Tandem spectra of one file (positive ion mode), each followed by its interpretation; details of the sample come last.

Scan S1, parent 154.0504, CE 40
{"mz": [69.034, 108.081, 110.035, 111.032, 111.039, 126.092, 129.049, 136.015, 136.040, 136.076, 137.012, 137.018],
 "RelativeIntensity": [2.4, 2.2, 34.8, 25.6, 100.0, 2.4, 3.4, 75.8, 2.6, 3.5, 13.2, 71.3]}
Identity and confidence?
Unassigned.

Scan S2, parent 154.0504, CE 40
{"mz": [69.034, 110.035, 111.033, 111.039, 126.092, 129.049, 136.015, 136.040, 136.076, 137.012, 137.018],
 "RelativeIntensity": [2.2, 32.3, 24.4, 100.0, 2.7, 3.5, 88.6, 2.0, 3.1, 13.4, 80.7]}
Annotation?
No annotation.

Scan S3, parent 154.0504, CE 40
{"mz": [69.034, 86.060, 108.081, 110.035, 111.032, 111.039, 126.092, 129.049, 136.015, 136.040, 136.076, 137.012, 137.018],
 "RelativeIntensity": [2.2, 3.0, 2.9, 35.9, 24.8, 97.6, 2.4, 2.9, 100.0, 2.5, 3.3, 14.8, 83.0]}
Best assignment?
No annotation.

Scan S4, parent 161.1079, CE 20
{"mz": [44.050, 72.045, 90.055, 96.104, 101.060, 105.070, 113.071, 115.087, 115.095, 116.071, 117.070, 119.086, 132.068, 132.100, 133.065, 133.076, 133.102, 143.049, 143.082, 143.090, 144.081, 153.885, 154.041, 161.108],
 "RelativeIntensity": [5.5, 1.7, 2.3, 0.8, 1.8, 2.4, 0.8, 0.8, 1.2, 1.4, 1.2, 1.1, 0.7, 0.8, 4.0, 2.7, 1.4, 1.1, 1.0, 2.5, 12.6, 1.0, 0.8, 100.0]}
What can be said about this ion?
Ion C10H13N2+, likely [M+H]+ of C10H12N2; structure open.
Peaks: 44.050 C2H6N+ | 105.070 C8H9+ | 117.070 C9H9+ | 119.086 C9H11+ | 133.076 C8H9N2+ | 144.081 C10H10N+ | 161.108 C10H13N2+ (precursor)
Chance of each structure for C10H12N2 [M+H]+: Tryptamine, NCCc1c[nH]c2ccccc12, p=0.22 | tolazoline, c1ccc(CC2=NCCN2)cc1, p=0.05 | other, p=0.73

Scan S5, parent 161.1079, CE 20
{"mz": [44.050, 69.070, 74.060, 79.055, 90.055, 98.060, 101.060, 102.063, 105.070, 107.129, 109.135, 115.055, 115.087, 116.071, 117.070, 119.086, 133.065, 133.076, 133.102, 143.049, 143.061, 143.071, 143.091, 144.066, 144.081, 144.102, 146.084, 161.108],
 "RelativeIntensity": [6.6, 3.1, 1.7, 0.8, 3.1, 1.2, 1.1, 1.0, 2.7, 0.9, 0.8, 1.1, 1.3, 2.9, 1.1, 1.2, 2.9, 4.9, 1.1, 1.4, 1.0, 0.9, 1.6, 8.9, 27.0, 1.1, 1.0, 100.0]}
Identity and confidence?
Ion C10H13N2+, likely [M+H]+ of C10H12N2; structure open.
Peaks: 44.050 C2H6N+ | 69.070 C5H9+ | 105.070 C8H9+ | 115.055 C9H7+ | 119.086 C9H11+ | 133.076 C8H9N2+ | 144.081 C10H10N+ | 161.108 C10H13N2+ (precursor)
Chance of each structure for C10H12N2 [M+H]+: Tryptamine, NCCc1c[nH]c2ccccc12, p=0.39 | other, p=0.61

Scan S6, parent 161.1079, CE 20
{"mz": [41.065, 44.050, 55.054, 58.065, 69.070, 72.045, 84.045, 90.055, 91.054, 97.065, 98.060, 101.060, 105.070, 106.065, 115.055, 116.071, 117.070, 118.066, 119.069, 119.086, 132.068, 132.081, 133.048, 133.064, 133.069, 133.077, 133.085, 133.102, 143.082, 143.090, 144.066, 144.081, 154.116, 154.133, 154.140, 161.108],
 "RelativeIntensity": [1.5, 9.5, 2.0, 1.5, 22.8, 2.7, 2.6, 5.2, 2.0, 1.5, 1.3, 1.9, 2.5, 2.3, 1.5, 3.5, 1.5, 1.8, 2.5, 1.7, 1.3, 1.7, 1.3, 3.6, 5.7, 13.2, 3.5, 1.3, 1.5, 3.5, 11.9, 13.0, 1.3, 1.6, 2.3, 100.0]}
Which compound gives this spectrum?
Ion formula C10H13N2+; adduct and structure open.
Peaks: 44.050 C2H6N+ | 55.054 C4H7+ | 58.065 C3H8N+ | 69.070 C5H9+ | 91.054 C7H7+ | 105.070 C8H9+ | 106.065 C7H8N+ | 115.055 C9H7+ | 117.070 C9H9+ | 118.066 C8H8N+ | 119.086 C9H11+ | 132.081 C9H10N+ | 133.077 C8H9N2+ | 144.081 C10H10N+ | 161.108 C10H13N2+ (precursor)

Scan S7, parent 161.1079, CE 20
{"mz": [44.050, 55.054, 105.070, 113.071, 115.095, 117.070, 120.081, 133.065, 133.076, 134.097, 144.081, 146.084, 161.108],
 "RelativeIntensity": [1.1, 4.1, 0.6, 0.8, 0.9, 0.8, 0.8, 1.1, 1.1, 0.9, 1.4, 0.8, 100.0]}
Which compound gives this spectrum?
Ion C10H13N2+, likely [M+H]+ of C10H12N2; structure open.
Peaks: 44.050 C2H6N+ | 55.054 C4H7+ | 105.070 C8H9+ | 117.070 C9H9+ | 120.081 C8H10N+ | 133.076 C8H9N2+ | 134.097 C9H12N+ | 144.081 C10H10N+ | 146.084 C9H10N2+• | 161.108 C10H13N2+ (precursor)

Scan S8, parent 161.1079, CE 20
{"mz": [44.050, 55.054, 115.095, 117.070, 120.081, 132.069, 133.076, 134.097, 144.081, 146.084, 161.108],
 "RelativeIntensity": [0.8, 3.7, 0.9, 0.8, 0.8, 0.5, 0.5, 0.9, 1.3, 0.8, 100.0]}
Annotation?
Ion C10H13N2+, likely [M+H]+ of C10H12N2; structure open.
Peaks: 44.050 C2H6N+ | 55.054 C4H7+ | 117.070 C9H9+ | 120.081 C8H10N+ | 132.069 C8H8N2+• | 133.076 C8H9N2+ | 134.097 C9H12N+ | 144.081 C10H10N+ | 146.084 C9H10N2+• | 161.108 C10H13N2+ (precursor)

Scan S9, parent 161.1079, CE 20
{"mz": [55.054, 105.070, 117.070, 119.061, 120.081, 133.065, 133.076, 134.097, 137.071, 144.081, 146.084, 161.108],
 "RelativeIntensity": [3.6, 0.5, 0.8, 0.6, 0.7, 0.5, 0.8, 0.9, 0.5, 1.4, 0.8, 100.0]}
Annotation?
Ion C10H13N2+, likely [M+H]+ of C10H12N2; structure open.
Peaks: 55.054 C4H7+ | 105.070 C8H9+ | 117.070 C9H9+ | 119.061 C7H7N2+ | 120.081 C8H10N+ | 133.076 C8H9N2+ | 134.097 C9H12N+ | 144.081 C10H10N+ | 146.084 C9H10N2+• | 161.108 C10H13N2+ (precursor)

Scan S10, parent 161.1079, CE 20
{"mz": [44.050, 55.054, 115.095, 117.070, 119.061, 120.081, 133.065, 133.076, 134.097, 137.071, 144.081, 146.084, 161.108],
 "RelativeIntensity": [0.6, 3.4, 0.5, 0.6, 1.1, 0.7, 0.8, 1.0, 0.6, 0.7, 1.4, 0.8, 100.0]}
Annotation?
Ion C10H13N2+, likely [M+H]+ of C10H12N2; structure open.
Peaks: 44.050 C2H6N+ | 55.054 C4H7+ | 117.070 C9H9+ | 119.061 C7H7N2+ | 120.081 C8H10N+ | 133.076 C8H9N2+ | 134.097 C9H12N+ | 144.081 C10H10N+ | 146.084 C9H10N2+• | 161.108 C10H13N2+ (precursor)

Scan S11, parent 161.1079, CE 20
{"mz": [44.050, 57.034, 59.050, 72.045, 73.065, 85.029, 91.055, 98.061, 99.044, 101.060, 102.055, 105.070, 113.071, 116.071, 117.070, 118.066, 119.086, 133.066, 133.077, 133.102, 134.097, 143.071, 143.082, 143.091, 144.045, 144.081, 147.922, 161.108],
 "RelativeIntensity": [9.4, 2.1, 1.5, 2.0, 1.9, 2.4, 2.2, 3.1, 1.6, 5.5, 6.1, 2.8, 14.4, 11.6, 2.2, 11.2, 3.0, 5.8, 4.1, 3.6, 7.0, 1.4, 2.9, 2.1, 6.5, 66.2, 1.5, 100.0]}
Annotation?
Ion C10H13N2+, likely [M+H]+ of C10H12N2; structure open.
Peaks: 44.050 C2H6N+ | 105.070 C8H9+ | 118.066 C8H8N+ | 119.086 C9H11+ | 133.077 C8H9N2+ | 134.097 C9H12N+ | 144.081 C10H10N+ | 161.108 C10H13N2+ (precursor)
Chance of each structure for C10H12N2 [M+H]+: Tryptamine, NCCc1c[nH]c2ccccc12, p=0.22 | tolazoline, c1ccc(CC2=NCCN2)cc1, p=0.05 | other, p=0.73

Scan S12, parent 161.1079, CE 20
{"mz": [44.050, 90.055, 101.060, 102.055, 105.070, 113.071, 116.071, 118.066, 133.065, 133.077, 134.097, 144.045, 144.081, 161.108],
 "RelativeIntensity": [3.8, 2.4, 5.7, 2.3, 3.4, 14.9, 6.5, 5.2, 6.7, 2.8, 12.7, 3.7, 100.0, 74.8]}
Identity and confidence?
Ion C10H13N2+, likely [M+H]+ of C10H12N2; structure open.
Peaks: 118.066 C8H8N+ | 134.097 C9H12N+ | 144.081 C10H10N+ | 161.108 C10H13N2+ (precursor)
Chance of each structure for C10H12N2 [M+H]+: Tryptamine, NCCc1c[nH]c2ccccc12, p=0.22 | tolazoline, c1ccc(CC2=NCCN2)cc1, p=0.05 | other, p=0.73

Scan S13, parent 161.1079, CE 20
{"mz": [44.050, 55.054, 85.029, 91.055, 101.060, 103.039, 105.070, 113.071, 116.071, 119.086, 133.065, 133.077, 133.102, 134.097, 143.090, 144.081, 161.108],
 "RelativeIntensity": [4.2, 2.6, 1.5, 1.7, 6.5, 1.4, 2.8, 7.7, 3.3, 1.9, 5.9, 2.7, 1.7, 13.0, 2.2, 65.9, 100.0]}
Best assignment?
Ion C10H13N2+, likely [M+H]+ of C10H12N2; structure open.
Peaks: 44.050 C2H6N+ | 105.070 C8H9+ | 133.077 C8H9N2+ | 134.097 C9H12N+ | 144.081 C10H10N+ | 161.108 C10H13N2+ (precursor)
Chance of each structure for C10H12N2 [M+H]+: Tryptamine, NCCc1c[nH]c2ccccc12, p=0.22 | tolazoline, c1ccc(CC2=NCCN2)cc1, p=0.05 | other, p=0.73

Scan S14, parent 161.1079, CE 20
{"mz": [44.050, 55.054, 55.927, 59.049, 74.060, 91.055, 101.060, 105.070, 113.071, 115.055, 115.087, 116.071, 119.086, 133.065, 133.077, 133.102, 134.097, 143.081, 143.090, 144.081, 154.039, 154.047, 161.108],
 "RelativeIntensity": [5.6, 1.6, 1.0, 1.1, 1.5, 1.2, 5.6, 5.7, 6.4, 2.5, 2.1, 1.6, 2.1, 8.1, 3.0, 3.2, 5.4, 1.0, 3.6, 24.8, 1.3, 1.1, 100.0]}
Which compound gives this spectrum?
Ion C10H13N2+, likely [M+H]+ of C10H12N2; structure open.
Peaks: 44.050 C2H6N+ | 55.054 C4H7+ | 91.055 C7H7+ | 105.070 C8H9+ | 115.055 C9H7+ | 119.086 C9H11+ | 133.077 C8H9N2+ | 134.097 C9H12N+ | 144.081 C10H10N+ | 161.108 C10H13N2+ (precursor)
Chance of each structure for C10H12N2 [M+H]+: Tryptamine, NCCc1c[nH]c2ccccc12, p=0.22 | tolazoline, c1ccc(CC2=NCCN2)cc1, p=0.05 | other, p=0.73

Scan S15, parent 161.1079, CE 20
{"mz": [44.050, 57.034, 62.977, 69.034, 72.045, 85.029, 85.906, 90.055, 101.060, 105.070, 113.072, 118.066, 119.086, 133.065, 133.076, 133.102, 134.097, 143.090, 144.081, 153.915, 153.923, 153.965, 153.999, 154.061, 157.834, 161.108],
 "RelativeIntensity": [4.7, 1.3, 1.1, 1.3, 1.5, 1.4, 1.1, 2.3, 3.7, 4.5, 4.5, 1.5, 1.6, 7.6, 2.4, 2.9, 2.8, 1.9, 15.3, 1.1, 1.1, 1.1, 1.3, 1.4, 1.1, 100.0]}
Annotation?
Ion C10H13N2+, likely [M+H]+ of C10H12N2; structure open.
Peaks: 44.050 C2H6N+ | 105.070 C8H9+ | 118.066 C8H8N+ | 119.086 C9H11+ | 133.076 C8H9N2+ | 134.097 C9H12N+ | 144.081 C10H10N+ | 161.108 C10H13N2+ (precursor)
Chance of each structure for C10H12N2 [M+H]+: Tryptamine, NCCc1c[nH]c2ccccc12, p=0.22 | tolazoline, c1ccc(CC2=NCCN2)cc1, p=0.05 | other, p=0.73

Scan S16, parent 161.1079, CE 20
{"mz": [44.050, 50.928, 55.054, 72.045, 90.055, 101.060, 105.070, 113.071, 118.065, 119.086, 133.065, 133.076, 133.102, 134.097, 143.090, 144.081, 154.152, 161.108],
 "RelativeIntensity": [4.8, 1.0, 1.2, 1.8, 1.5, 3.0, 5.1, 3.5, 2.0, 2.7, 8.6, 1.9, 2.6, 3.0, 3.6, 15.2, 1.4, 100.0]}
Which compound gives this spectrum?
Ion C10H13N2+, likely [M+H]+ of C10H12N2; structure open.
Peaks: 44.050 C2H6N+ | 55.054 C4H7+ | 105.070 C8H9+ | 118.065 C8H8N+ | 119.086 C9H11+ | 133.076 C8H9N2+ | 134.097 C9H12N+ | 144.081 C10H10N+ | 161.108 C10H13N2+ (precursor)
Chance of each structure for C10H12N2 [M+H]+: Tryptamine, NCCc1c[nH]c2ccccc12, p=0.22 | tolazoline, c1ccc(CC2=NCCN2)cc1, p=0.05 | other, p=0.73

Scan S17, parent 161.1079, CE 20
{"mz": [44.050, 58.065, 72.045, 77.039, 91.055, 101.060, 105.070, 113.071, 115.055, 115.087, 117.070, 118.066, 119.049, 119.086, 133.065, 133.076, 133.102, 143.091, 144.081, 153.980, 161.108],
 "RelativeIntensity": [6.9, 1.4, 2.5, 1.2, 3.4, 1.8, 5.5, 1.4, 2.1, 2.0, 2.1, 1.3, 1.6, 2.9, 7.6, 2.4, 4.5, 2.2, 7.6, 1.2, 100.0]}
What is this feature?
Ion C10H13N2+, likely [M+H]+ of C10H12N2; structure open.
Peaks: 44.050 C2H6N+ | 58.065 C3H8N+ | 77.039 C6H5+ | 91.055 C7H7+ | 105.070 C8H9+ | 115.055 C9H7+ | 117.070 C9H9+ | 118.066 C8H8N+ | 119.086 C9H11+ | 133.076 C8H9N2+ | 144.081 C10H10N+ | 161.108 C10H13N2+ (precursor)
Chance of each structure for C10H12N2 [M+H]+: Tryptamine, NCCc1c[nH]c2ccccc12, p=0.22 | tolazoline, c1ccc(CC2=NCCN2)cc1, p=0.05 | other, p=0.73

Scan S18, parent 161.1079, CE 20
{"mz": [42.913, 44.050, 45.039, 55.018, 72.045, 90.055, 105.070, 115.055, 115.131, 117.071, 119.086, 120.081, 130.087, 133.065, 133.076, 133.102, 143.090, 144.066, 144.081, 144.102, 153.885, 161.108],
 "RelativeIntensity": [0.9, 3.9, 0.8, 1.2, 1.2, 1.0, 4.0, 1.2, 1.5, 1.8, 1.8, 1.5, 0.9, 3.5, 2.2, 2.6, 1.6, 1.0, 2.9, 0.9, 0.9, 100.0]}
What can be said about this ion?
Ion formula C10H13N2+; adduct and structure open.
Peaks: 44.050 C2H6N+ | 105.070 C8H9+ | 115.055 C9H7+ | 117.071 C9H9+ | 119.086 C9H11+ | 120.081 C8H10N+ | 133.076 C8H9N2+ | 144.081 C10H10N+ | 161.108 C10H13N2+ (precursor)

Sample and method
MS platform: Thermo Orbitrap Exploris 480
This injection: extract: 50% methanol, C18 solid phase extraction; material: feces; clinical group: ME/CFS patient; sample source: Fecal sample; condition: MECFS
Dataset: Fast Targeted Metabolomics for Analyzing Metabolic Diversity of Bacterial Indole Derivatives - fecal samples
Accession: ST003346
